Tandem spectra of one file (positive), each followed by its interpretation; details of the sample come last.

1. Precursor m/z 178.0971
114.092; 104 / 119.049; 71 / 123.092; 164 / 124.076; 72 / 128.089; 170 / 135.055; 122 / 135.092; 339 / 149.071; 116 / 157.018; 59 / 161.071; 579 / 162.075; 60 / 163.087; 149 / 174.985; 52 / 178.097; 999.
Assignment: Composition C9H12N3O+; not identified further. Another ion of the same compound would help confirm this. Eluted at 31 s.
Peak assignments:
  119.049 = C8H7O+ (CH5N3 lost)
  123.092 = C7H11N2+ (C2HNO lost)
  124.076 = C7H10NO+ (C2H2N2 lost)
  135.055 = C7H7N2O+ (C2H5N lost)
  135.092 = C8H11N2+ (HNCO lost)
  149.071 = C8H9N2O+ (CH3N lost)
  161.071 = C9H9N2O+ (NH3 lost)
  178.097 = C9H12N3O+ (precursor)

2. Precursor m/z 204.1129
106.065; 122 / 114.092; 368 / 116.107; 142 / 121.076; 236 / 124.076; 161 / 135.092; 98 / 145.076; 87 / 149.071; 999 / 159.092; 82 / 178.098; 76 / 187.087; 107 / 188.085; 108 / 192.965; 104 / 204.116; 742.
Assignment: Likely formula C11H13N3O ([M+H]+, ion C11H14N3O+). Eluted at 31 s.
Peak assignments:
  106.065 = C7H8N+ (C4H6N2O lost)
  121.076 = C7H9N2+ (C4H5NO lost)
  124.076 = C7H10NO+ (C4H4N2 lost)
  135.092 = C8H11N2+ (C3H3NO lost)
  145.076 = C9H9N2+ (C2H5NO lost)
  149.071 = C8H9N2O+ (C3H5N lost)
  159.092 = C10H11N2+ (CH3NO lost)
  178.098 = C9H12N3O+ (C2H2 lost)
  187.087 = C11H11N2O+ (NH3 lost)
  188.085 = C10H10N3O+ (CH4 lost)
  204.116 = C11H14N3O+ (precursor)

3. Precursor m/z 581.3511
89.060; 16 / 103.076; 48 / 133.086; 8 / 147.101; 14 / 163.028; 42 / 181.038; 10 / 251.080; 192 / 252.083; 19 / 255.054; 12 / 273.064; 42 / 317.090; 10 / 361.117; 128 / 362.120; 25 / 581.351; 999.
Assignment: Likely formula C26H54O12 ([M+Na]+, ion C26H54NaO12+). Likely class: Organooxygen compounds. Another ion of the same compound would help confirm this. Eluted at 223 s.
Peak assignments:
  89.060 = C4H9O2+
  103.076 = C5H11O2+
  133.086 = C6H13O3+
  147.101 = C7H15O3+
  251.080 = C9H15O8+
  581.351 = C26H54NaO12+ (precursor)

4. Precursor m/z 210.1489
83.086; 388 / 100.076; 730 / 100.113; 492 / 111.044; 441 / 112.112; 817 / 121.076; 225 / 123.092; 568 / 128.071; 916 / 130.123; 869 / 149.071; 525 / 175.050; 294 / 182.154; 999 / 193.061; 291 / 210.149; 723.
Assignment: Composition C12H20NO2+; not identified further. Eluted at 182 s.
Peak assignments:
  83.086 = C6H11+ (C6H9NO2 lost)
  100.076 = C5H10NO+ (C7H10O lost)
  100.113 = C6H14N+ (C6H6O2 lost)
  111.044 = C6H7O2+ (C6H13N lost)
  112.112 = C7H14N+ (C5H6O2 lost)
  128.071 = C6H10NO2+ (C6H10 lost)
  130.123 = C7H16NO+ (C5H4O lost)
  182.154 = C11H20NO+ (CO lost)
  210.149 = C12H20NO2+ (precursor)

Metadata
Source: Homo sapiens
Instrument: Q Exactive
Study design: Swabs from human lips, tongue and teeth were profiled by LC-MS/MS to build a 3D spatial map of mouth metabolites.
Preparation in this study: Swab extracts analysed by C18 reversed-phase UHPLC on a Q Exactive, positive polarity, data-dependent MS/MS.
Material: mouth swab
Method: C18 RP-UHPLC, Q Exactive, positive mode
Dataset: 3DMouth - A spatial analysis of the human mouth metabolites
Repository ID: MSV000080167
